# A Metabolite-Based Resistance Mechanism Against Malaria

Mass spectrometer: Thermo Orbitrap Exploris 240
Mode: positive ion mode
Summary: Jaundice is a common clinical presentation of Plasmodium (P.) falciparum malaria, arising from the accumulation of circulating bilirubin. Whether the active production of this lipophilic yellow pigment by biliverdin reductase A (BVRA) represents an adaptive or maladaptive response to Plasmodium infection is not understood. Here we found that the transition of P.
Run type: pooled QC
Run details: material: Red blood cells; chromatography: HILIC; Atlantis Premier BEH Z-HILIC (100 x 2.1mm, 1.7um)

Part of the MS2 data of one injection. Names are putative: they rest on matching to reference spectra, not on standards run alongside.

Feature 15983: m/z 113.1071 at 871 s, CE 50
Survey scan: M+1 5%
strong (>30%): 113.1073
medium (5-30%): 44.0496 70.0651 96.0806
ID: The ion is C6H13N2+. (p = 1.00).
Peak assignments: 113.1073 C6H13N2+ (precursor); 96.0806 C6H10N+ loss of NH3; 70.0651 C4H8N+ loss of C2H5N; 44.0496 C2H6N+ loss of C4H7N
Ranked candidates for C6H12N2 [M+H]+: 2,4,5-trimethyl-2,3-dihydro-1H-imidazole, CC1=C(C)NC(C)N1, p=6%; 5,6-dimethyl-1,2,3,6-tetrahydropyrazine, CC1=NCCNC1C, p=6%; 1,2,3,6,7,8-hexahydro-1,4-diazocine, C1=NCCNCCC1, p=6%; 1-[(2R)-pyrrolidin-2-yl]ethanimine, CC(=N)C1CCCN1, p=3%; not listed, p=79%

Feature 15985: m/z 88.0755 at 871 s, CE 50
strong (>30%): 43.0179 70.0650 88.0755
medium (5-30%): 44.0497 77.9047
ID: C4H10NO+; most likely C4H9NO as [M+H]+. No structure assigned. (p = 0.92).
Peak assignments: 88.0755 C4H10NO+ (precursor); 70.0650 C4H8N+ loss of H2O; 44.0497 C2H6N+ loss of C2H4O; 43.0179 C2H3O+ loss of C2H7N
Ranked candidates for C4H9NO [M+H]+: Dimethylacetamide, CC(=O)N(C)C, p=18%; 3-aminobutan-2-one, CC(=O)C(C)N, p=5%; not listed, p=77%

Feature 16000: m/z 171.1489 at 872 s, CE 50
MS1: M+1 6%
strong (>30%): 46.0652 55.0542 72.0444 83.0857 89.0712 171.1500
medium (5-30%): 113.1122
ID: 3-Cyclohexyl-1,1-dimethylurea, CN(C)C(=O)NC1CCCCC1; C9H18N2O, [M+H]+. No standard was run. Class: Organic carbonic acids and derivatives. (p = 0.92).
Peak assignments: 171.1500 C9H19N2O+ (precursor); 89.0712 C3H9N2O+ loss of C6H10; 83.0857 C6H11+ loss of C3H8N2O; 72.0444 C3H6NO+ loss of C6H13N; 55.0542 C4H7+; 46.0652 C2H8N+
Ranked candidates for C9H18N2O [M+H]+: 3-Cyclohexyl-1,1-dimethylurea, CN(C)C(=O)NC1CCCCC1, p=92%; not listed, p=8%

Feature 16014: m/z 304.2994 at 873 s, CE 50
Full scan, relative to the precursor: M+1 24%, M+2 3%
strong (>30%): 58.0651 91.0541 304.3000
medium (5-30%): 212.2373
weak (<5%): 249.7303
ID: [M]+ of C21H38N: Benzododecinium, CCCCCCCCCCCC[N+](C)(C)Cc1ccccc1, or an isomer much like it. (p = 0.97).
Peak assignments: 304.3000 C21H38N+ (precursor); 212.2373 C14H30N+ loss of C7H8; 91.0541 C7H7+; 58.0651 C3H8N+
Ranked candidates for C21H38N [M]+: Benzododecinium, CCCCCCCCCCCC[N+](C)(C)Cc1ccccc1, p=97%; not listed, p=3%

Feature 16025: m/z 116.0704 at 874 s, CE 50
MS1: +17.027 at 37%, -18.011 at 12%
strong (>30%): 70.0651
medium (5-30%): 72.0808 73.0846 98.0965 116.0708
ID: Proline, O=C(O)C1CCCN1; C5H9NO2, [M+H]+. No standard was run. (p = 0.96).
Peak assignments: 116.0708 C5H10NO2+ (precursor); 72.0808 C4H10N+ loss of CO2; 70.0651 C4H8N+ pyrrolinium (proline/pyrrolidine immonium)
Ranked candidates for C5H9NO2 [M+H]+: Proline, O=C(O)C1CCCN1, p=96%; not listed, p=4%

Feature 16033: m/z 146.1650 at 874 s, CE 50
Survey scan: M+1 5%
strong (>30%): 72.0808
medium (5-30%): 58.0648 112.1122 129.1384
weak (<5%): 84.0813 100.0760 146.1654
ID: [M+H]+, C7H19N3, NCCCCNCCCN, spermidine [level 2].
Peak assignments: 146.1654 C7H20N3+ (precursor); 129.1384 C7H17N2+ loss of NH3; 72.0808 C4H10N+ loss of C3H10N2; 58.0648 C3H8N+ loss of C4H12N2

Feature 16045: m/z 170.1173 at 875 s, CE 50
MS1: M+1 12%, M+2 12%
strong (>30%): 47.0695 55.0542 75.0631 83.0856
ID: The ion is C9H16NO2+. (p = 0.99).
Peak assignments: 83.0856 C6H11+ loss of C3H5NO2; 55.0542 C4H7+

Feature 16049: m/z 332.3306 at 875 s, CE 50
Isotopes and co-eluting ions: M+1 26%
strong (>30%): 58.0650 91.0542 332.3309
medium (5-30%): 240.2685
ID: [M]+ of C23H42N: Benzyl-dimethyl-tetradecylammonium, CCCCCCCCCCCCCC[N+](C)(C)Cc1ccccc1, or an isomer much like it. (p = 0.97).
Peak assignments: 332.3309 C23H42N+ (precursor); 240.2685 C16H34N+ loss of C7H8; 91.0542 C7H7+; 58.0650 C3H8N+
Ranked candidates for C23H42N [M]+: Benzyl-dimethyl-tetradecylammonium, CCCCCCCCCCCCCC[N+](C)(C)Cc1ccccc1, p=97%; not listed, p=3%
